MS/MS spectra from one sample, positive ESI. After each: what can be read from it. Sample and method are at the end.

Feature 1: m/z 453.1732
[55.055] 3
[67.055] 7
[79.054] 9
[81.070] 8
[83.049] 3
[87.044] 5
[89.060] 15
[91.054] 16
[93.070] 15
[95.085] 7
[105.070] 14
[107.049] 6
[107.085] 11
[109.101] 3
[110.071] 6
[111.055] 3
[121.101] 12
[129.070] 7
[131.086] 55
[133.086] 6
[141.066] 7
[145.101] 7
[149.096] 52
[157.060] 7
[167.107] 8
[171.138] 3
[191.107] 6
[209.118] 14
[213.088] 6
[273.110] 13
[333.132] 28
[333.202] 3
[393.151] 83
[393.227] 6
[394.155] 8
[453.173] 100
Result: Likely formula C20H30O10 ([M+Na]+, ion C20H30NaO10+). Elutes at 4.7 min.
Peak formulas, by exact mass: m/z 67.055 C5H7+; m/z 79.054 C6H7+; m/z 81.070 C6H9+; m/z 87.044 C4H7O2+; m/z 89.060 C4H9O2+; m/z 91.054 C7H7+; m/z 93.070 C7H9+; m/z 95.085 C7H11+; m/z 105.070 C8H9+; m/z 107.049 C7H7O+; m/z 107.085 C8H11+; m/z 121.101 C9H13+; m/z 129.070 C10H9+; m/z 131.086 C10H11+; m/z 145.101 C11H13+; m/z 149.096 C10H13O+; m/z 167.107 C10H15O2+; m/z 191.107 C12H15O2+; m/z 209.118 C12H17O3+; m/z 213.088 C12H14NaO2+; m/z 273.110 C14H18NaO4+; m/z 393.151 C18H26NaO8+; m/z 453.173 precursor
Ranked candidates for C20H30O10 [M+Na]+: CC(=O)OC(C)CC(CC(CC1CC(OC(C)=O)CC(=O)O1)OC(C)=O)OC(C)=O (24%); CC(=O)OCC1C(COC(C)=O)C(COC(C)=O)C(COC(C)=O)C1COC(C)=O (8%); other (68%)

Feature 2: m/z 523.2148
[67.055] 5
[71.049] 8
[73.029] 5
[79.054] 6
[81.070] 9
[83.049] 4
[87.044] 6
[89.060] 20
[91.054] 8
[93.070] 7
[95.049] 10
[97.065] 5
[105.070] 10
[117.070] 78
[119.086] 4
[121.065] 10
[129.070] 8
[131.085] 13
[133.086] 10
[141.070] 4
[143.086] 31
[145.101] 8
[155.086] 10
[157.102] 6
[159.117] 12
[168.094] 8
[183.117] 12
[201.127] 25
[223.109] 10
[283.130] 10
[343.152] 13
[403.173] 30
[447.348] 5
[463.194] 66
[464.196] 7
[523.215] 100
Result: Likely formula C24H36O11 ([M+Na]+, ion C24H36NaO11+). Elutes at 4.7 min.
Peak formulas, by exact mass: m/z 67.055 C5H7+; m/z 71.049 C4H7O+; m/z 73.029 C3H5O2+; m/z 79.054 C6H7+; m/z 81.070 C6H9+; m/z 83.049 C5H7O+; m/z 87.044 C4H7O2+; m/z 89.060 C4H9O2+; m/z 91.054 C7H7+; m/z 93.070 C7H9+; m/z 95.049 C6H7O+; m/z 97.065 C6H9O+; m/z 105.070 C8H9+; m/z 117.070 C9H9+; m/z 119.086 C9H11+; m/z 121.065 C8H9O+; m/z 129.070 C10H9+; m/z 131.085 C10H11+; m/z 141.070 C11H9+; m/z 143.086 C11H11+; m/z 145.101 C11H13+; m/z 155.086 C12H11+; m/z 157.102 C12H13+; m/z 159.117 C12H15+; m/z 183.117 C14H15+; m/z 201.127 C14H17O+; m/z 223.109 C14H16NaO+; m/z 283.130 C16H20NaO3+; m/z 343.152 C18H24NaO5+; m/z 403.173 C20H28NaO7+; m/z 463.194 C22H32NaO9+; m/z 523.215 precursor

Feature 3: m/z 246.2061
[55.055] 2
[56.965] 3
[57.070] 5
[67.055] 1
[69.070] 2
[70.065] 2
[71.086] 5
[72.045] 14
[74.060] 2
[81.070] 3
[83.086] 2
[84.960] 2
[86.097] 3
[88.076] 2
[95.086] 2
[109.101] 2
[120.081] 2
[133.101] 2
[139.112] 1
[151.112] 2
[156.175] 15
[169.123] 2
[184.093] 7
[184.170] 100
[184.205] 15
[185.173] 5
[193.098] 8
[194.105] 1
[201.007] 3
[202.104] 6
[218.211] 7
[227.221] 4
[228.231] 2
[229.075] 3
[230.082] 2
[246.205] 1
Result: Likely formula C13H27NO3 ([M+H]+, ion C13H28NO3+). Elutes at 4.7 min.
Peak formulas, by exact mass: m/z 57.070 C4H9+; m/z 71.086 C5H11+; m/z 72.045 C3H6NO+; m/z 156.175 C10H22N+; m/z 184.170 C11H22NO+; m/z 184.205 C12H26N+; m/z 218.211 C12H28NO2+; m/z 246.205 precursor
Ranked candidates for C13H27NO3 [M+H]+: CCCCCCCCN(C=O)CCOCCO (in silico) (14%); N-[2-(2-hydroxyethoxy)ethyl]nonanamide, CCCCCCCCC(=O)NCCOCCO (8%); other (78%)

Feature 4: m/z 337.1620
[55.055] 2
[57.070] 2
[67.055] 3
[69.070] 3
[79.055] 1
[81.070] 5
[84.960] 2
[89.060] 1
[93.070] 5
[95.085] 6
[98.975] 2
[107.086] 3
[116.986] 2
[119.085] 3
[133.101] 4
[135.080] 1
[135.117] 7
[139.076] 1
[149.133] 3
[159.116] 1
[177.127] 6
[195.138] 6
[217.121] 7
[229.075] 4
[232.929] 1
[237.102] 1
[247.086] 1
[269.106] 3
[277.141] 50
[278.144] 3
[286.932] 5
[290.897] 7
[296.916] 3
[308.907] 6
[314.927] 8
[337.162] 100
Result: Likely formula C16H26O6 ([M+Na]+, ion C16H26NaO6+). Elutes at 4.7 min.
Peak formulas, by exact mass: m/z 55.055 C4H7+; m/z 67.055 C5H7+; m/z 69.070 C5H9+; m/z 81.070 C6H9+; m/z 93.070 C7H9+; m/z 95.085 C7H11+; m/z 107.086 C8H11+; m/z 119.085 C9H11+; m/z 135.117 C10H15+; m/z 149.133 C11H17+; m/z 177.127 C12H17O+; m/z 195.138 C12H19O2+; m/z 217.121 C12H18NaO2+; m/z 277.141 C14H22NaO4+; m/z 337.162 precursor

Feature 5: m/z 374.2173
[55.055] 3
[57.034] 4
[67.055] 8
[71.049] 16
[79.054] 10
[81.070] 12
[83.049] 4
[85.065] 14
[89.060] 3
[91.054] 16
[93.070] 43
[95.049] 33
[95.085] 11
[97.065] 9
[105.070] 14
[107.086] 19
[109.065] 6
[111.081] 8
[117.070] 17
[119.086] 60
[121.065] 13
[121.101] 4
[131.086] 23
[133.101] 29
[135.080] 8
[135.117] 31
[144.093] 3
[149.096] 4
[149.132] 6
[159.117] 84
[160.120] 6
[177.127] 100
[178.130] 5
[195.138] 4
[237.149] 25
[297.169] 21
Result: Likely formula C18H28O7 ([M+NH4]+, ion C18H32NO7+). Elutes at 4.7 min.
Peak formulas, by exact mass: m/z 67.055 C5H7+; m/z 71.049 C4H7O+; m/z 79.054 C6H7+; m/z 81.070 C6H9+; m/z 83.049 C5H7O+; m/z 85.065 C5H9O+; m/z 91.054 C7H7+; m/z 93.070 C7H9+; m/z 95.049 C6H7O+; m/z 95.085 C7H11+; m/z 97.065 C6H9O+; m/z 105.070 C8H9+; m/z 107.086 C8H11+; m/z 109.065 C7H9O+; m/z 111.081 C7H11O+; m/z 117.070 C9H9+; m/z 119.086 C9H11+; m/z 121.065 C8H9O+; m/z 121.101 C9H13+; m/z 131.086 C10H11+; m/z 135.080 C9H11O+; m/z 135.117 C10H15+; m/z 149.132 C11H17+; m/z 159.117 C12H15+; m/z 177.127 C12H17O+; m/z 195.138 C12H19O2+; m/z 237.149 C14H21O3+; m/z 297.169 C16H25O5+

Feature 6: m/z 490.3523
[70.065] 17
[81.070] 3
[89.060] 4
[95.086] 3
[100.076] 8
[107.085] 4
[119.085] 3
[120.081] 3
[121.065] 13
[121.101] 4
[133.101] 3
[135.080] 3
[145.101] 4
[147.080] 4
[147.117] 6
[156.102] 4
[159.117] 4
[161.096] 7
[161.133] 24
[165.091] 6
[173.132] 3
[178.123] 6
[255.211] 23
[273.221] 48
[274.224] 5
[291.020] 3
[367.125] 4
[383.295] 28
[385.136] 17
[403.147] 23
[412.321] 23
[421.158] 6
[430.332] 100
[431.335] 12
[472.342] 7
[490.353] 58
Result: Composition C29H48NO5+; not identified further. Class: Steroids and steroid derivatives. Elutes at 4.7 min.
Peak formulas, by exact mass: m/z 70.065 C4H8N+; m/z 100.076 C5H10NO+; m/z 121.065 C8H9O+; m/z 121.101 C9H13+; m/z 147.117 C11H15+; m/z 156.102 C8H14NO2+; m/z 159.117 C12H15+; m/z 161.096 C11H13O+; m/z 161.133 C12H17+; m/z 165.091 C10H13O2+; m/z 178.123 C11H16NO+; m/z 255.211 C19H27+; m/z 273.221 C19H29O+; m/z 383.295 C26H39O2+; m/z 412.321 C27H42NO2+; m/z 430.332 C27H44NO3+; m/z 472.342 C29H46NO4+; m/z 490.353 precursor

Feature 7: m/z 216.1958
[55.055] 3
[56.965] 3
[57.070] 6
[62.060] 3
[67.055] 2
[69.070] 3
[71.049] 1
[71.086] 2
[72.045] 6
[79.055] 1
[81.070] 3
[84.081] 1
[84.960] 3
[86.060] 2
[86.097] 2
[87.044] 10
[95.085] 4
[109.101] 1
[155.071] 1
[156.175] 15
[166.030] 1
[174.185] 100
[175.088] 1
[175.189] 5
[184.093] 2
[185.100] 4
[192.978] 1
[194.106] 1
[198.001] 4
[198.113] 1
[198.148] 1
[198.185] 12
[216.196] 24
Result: Composition C12H26NO2+; not identified further. Class: Carboxylic acids and derivatives. Elutes at 4.8 min.
Peak formulas, by exact mass: m/z 57.070 C4H9+; m/z 72.045 C3H6NO+; m/z 87.044 C4H7O2+; m/z 95.085 C7H11+; m/z 156.175 C10H22N+; m/z 174.185 C10H24NO+; m/z 198.185 C12H24NO+; m/z 216.196 precursor

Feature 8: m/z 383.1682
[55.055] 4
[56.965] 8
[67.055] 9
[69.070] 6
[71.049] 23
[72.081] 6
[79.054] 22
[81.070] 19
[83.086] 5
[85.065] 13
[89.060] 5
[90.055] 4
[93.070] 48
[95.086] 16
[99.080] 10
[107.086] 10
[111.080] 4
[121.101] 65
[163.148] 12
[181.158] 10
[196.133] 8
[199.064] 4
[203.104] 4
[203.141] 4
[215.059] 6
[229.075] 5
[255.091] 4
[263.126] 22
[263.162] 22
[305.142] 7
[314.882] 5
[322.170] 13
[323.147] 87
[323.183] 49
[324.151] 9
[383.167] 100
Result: Likely formula C17H28O8 ([M+Na]+, ion C17H28NaO8+). Elutes at 4.8 min.
Peak formulas, by exact mass: m/z 55.055 C4H7+; m/z 67.055 C5H7+; m/z 69.070 C5H9+; m/z 71.049 C4H7O+; m/z 79.054 C6H7+; m/z 81.070 C6H9+; m/z 83.086 C6H11+; m/z 85.065 C5H9O+; m/z 89.060 C4H9O2+; m/z 93.070 C7H9+; m/z 95.086 C7H11+; m/z 99.080 C6H11O+; m/z 107.086 C8H11+; m/z 111.080 C7H11O+; m/z 121.101 C9H13+; m/z 163.148 C12H19+; m/z 181.158 C12H21O+; m/z 203.104 C11H16NaO2+; m/z 203.141 C12H20NaO+; m/z 263.126 C13H20NaO4+; m/z 263.162 C14H24NaO3+; m/z 323.147 C15H24NaO6+; m/z 383.167 precursor
Ranked candidates for C17H28O8 [M+Na]+: 4,6,8-triacetyloxynonan-2-yl acetate, CC(=O)OC(C)CC(CC(CC(C)OC(C)=O)OC(C)=O)OC(C)=O (6%); [(2R,3R,4R,5S)-3,4,5-triacetyloxynonan-2-yl] acetate, CCCCC(OC(C)=O)C(OC(C)=O)C(OC(C)=O)C(C)OC(C)=O (4%); other (90%)

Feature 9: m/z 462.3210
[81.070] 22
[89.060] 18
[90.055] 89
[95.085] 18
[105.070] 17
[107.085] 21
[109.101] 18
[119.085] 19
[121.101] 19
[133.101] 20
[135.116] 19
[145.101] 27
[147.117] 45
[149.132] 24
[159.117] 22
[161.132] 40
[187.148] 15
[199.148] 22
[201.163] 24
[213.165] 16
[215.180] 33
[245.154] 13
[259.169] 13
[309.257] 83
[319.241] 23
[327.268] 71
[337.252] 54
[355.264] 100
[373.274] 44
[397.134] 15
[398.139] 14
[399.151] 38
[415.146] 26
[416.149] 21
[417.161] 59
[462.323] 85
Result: Composition C27H44NO5+; not identified further. Elutes at 4.8 min.
Peak formulas, by exact mass: m/z 81.070 C6H9+; m/z 90.055 C3H8NO2+; m/z 95.085 C7H11+; m/z 105.070 C8H9+; m/z 107.085 C8H11+; m/z 109.101 C8H13+; m/z 119.085 C9H11+; m/z 121.101 C9H13+; m/z 135.116 C10H15+; m/z 145.101 C11H13+; m/z 147.117 C11H15+; m/z 149.132 C11H17+; m/z 159.117 C12H15+; m/z 161.132 C12H17+; m/z 187.148 C14H19+; m/z 199.148 C15H19+; m/z 201.163 C15H21+; m/z 213.165 C16H21+; m/z 215.180 C16H23+; m/z 245.154 C16H21O2+; m/z 259.169 C17H23O2+; m/z 309.257 C23H33+; m/z 319.241 C24H31+; m/z 327.268 C23H35O+; m/z 337.252 C24H33O+; m/z 355.264 C24H35O2+; m/z 373.274 C24H37O3+; m/z 462.323 precursor

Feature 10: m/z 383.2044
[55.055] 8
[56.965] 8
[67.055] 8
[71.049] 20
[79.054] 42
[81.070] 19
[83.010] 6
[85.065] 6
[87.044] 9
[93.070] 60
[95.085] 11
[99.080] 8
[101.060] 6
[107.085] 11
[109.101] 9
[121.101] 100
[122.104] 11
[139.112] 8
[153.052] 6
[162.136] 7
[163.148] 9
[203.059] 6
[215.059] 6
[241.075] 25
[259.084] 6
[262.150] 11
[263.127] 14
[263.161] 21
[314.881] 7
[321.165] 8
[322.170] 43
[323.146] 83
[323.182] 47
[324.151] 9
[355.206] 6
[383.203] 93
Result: Likely formula C18H32O7 ([M+Na]+, ion C18H32NaO7+). Elutes at 4.8 min.
Peak formulas, by exact mass: m/z 55.055 C4H7+; m/z 67.055 C5H7+; m/z 71.049 C4H7O+; m/z 79.054 C6H7+; m/z 81.070 C6H9+; m/z 83.010 C2H4NaO2+; m/z 85.065 C5H9O+; m/z 87.044 C4H7O2+; m/z 93.070 C7H9+; m/z 95.085 C7H11+; m/z 99.080 C6H11O+; m/z 101.060 C5H9O2+; m/z 107.085 C8H11+; m/z 109.101 C8H13+; m/z 121.101 C9H13+; m/z 139.112 C9H15O+; m/z 153.052 C6H10NaO3+; m/z 163.148 C12H19+; m/z 263.127 C15H19O4+; m/z 263.161 C14H24NaO3+; m/z 323.146 C15H24NaO6+; m/z 323.182 C16H28NaO5+; m/z 383.203 precursor

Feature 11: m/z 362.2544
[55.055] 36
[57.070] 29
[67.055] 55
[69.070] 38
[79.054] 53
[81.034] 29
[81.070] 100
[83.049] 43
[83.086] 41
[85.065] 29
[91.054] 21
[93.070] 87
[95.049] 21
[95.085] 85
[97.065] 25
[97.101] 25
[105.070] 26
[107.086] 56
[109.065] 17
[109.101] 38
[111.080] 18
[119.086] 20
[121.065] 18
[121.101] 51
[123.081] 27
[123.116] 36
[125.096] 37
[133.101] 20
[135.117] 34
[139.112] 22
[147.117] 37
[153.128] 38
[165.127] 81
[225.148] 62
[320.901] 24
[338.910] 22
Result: Likely formula C18H32O6 ([M+NH4]+, ion C18H36NO6+). Elutes at 4.8 min.
Peak formulas, by exact mass: m/z 55.055 C4H7+; m/z 57.070 C4H9+; m/z 67.055 C5H7+; m/z 69.070 C5H9+; m/z 79.054 C6H7+; m/z 81.034 C5H5O+; m/z 81.070 C6H9+; m/z 83.049 C5H7O+; m/z 83.086 C6H11+; m/z 85.065 C5H9O+; m/z 91.054 C7H7+; m/z 93.070 C7H9+; m/z 95.049 C6H7O+; m/z 95.085 C7H11+; m/z 97.065 C6H9O+; m/z 97.101 C7H13+; m/z 105.070 C8H9+; m/z 107.086 C8H11+; m/z 109.065 C7H9O+; m/z 109.101 C8H13+; m/z 111.080 C7H11O+; m/z 119.086 C9H11+; m/z 121.065 C8H9O+; m/z 121.101 C9H13+; m/z 123.081 C8H11O+; m/z 123.116 C9H15+; m/z 125.096 C8H13O+; m/z 135.117 C10H15+; m/z 139.112 C9H15O+; m/z 147.117 C11H15+; m/z 153.128 C10H17O+; m/z 165.127 C11H17O+

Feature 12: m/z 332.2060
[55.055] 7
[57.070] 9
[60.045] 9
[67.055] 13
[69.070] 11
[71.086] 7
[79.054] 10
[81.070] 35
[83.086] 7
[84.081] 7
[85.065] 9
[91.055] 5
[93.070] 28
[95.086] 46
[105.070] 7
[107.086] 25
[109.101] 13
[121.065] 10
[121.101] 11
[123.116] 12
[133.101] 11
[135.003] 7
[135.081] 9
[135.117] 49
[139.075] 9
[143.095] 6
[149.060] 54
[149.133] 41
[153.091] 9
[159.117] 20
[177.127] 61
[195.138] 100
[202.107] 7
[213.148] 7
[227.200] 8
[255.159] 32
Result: Likely formula C16H26O6 ([M+NH4]+, ion C16H30NO6+). Elutes at 4.8 min.
Peak formulas, by exact mass: m/z 55.055 C4H7+; m/z 57.070 C4H9+; m/z 67.055 C5H7+; m/z 69.070 C5H9+; m/z 71.086 C5H11+; m/z 79.054 C6H7+; m/z 81.070 C6H9+; m/z 83.086 C6H11+; m/z 85.065 C5H9O+; m/z 91.055 C7H7+; m/z 93.070 C7H9+; m/z 95.086 C7H11+; m/z 105.070 C8H9+; m/z 107.086 C8H11+; m/z 109.101 C8H13+; m/z 121.065 C8H9O+; m/z 121.101 C9H13+; m/z 123.116 C9H15+; m/z 135.081 C9H11O+; m/z 135.117 C10H15+; m/z 139.075 C8H11O2+; m/z 149.060 C9H9O2+; m/z 149.133 C11H17+; m/z 153.091 C9H13O2+; m/z 159.117 C12H15+; m/z 177.127 C12H17O+; m/z 195.138 C12H19O2+; m/z 202.107 C9H16NO4+; m/z 213.148 C12H21O3+; m/z 227.200 C14H27O2+; m/z 255.159 C14H23O4+

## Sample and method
Source: Homo sapiens
Acquired on: Q Exactive
Study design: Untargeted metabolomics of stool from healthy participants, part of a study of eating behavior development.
Sample metadata: clinical group: healthy; method: C18 RP-UHPLC, Q Exactive, positive mode; material: stool; extract: ethanol-water (9:1)
Data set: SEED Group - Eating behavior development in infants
